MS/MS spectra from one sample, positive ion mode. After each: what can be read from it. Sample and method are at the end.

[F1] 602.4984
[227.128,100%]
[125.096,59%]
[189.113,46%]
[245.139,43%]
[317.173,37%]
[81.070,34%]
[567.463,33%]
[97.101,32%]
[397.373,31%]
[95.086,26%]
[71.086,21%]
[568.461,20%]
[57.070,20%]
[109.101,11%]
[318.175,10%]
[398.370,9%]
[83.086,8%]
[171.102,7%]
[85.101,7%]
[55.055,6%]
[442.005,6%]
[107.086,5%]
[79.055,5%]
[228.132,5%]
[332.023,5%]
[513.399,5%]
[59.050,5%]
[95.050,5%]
Composition C34H68NO7+; not identified further. It comes off at 6.1 min.

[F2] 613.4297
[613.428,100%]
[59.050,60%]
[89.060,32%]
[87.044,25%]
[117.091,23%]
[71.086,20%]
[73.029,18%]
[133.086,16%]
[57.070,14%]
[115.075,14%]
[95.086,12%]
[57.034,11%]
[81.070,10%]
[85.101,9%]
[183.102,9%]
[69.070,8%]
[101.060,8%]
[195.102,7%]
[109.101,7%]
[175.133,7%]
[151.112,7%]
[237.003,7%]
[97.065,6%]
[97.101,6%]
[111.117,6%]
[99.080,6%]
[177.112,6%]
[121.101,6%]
Likely formula C32H62O9 ([M+Na]+, ion C32H62NaO9+). Likely class: Fatty Acyls. Another ion of the same compound would help confirm this. It comes off at 5.3 min.

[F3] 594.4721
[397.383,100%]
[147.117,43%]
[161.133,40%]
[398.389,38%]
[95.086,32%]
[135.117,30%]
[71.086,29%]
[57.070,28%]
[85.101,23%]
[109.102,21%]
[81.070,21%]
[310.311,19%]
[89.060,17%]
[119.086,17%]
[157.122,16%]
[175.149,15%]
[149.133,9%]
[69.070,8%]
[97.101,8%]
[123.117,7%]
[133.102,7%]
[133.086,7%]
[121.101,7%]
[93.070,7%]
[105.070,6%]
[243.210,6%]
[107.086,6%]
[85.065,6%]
Daucosterol, CCC(CCC(C)C1CCC2C3CC=C4CC(OC5OC(CO)C(O)C(O)C5O)CCC4(C)C3CCC12C)C(C)C or a close isomer (C35H60O6, [M+NH4]+). It comes off at 5.8 min.
Ranked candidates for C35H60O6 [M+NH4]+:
45% Daucosterol, CCC(CCC(C)C1CCC2C3CC=C4CC(OC5OC(CO)C(O)C(O)C5O)CCC4(C)C3CCC12C)C(C)C
20% CC(C)C(C)CCC(C)C1CCC2C3=CCC4C(C)C(OC5OC(CO)C(O)C(O)C5O)CCC4(C)C3CCC21C
6% CCC(CCC(C)C1CCC2CC3CC=C4C(OC5OC(CO)C(O)C(O)C5O)CCCC4(C)C3CC21C)C(C)C
29% something else

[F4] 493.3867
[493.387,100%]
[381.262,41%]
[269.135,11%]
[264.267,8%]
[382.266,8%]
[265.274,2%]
Likely formula C28H54O5 ([M+Na]+, ion C28H54NaO5+). Another ion of the same compound would help confirm this. It comes off at 6.4 min.

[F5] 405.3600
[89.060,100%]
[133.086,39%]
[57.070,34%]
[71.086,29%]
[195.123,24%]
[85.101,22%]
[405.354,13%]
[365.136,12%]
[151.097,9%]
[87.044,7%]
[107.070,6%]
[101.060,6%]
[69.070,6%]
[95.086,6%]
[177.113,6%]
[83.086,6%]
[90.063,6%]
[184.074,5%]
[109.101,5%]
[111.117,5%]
Likely formula C23H48O5 ([M+H]+, ion C23H49O5+). Likely class: Organooxygen compounds. It comes off at 5.4 min.
Ranked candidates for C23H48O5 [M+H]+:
30% 2-[2-[2-(2-pentadecoxyethoxy)ethoxy]ethoxy]ethanol, CCCCCCCCCCCCCCCOCCOCCOCCOCCO
4% CC(C)CCCC(C)CCCC(C)CCOCCOCCOCCOCCO
66% something else

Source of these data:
Organism: Homo sapiens
Acquired on: Q Exactive
Time: day 2
Extract: ethanol-water (9:1)
Method: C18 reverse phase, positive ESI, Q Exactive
Material: feces
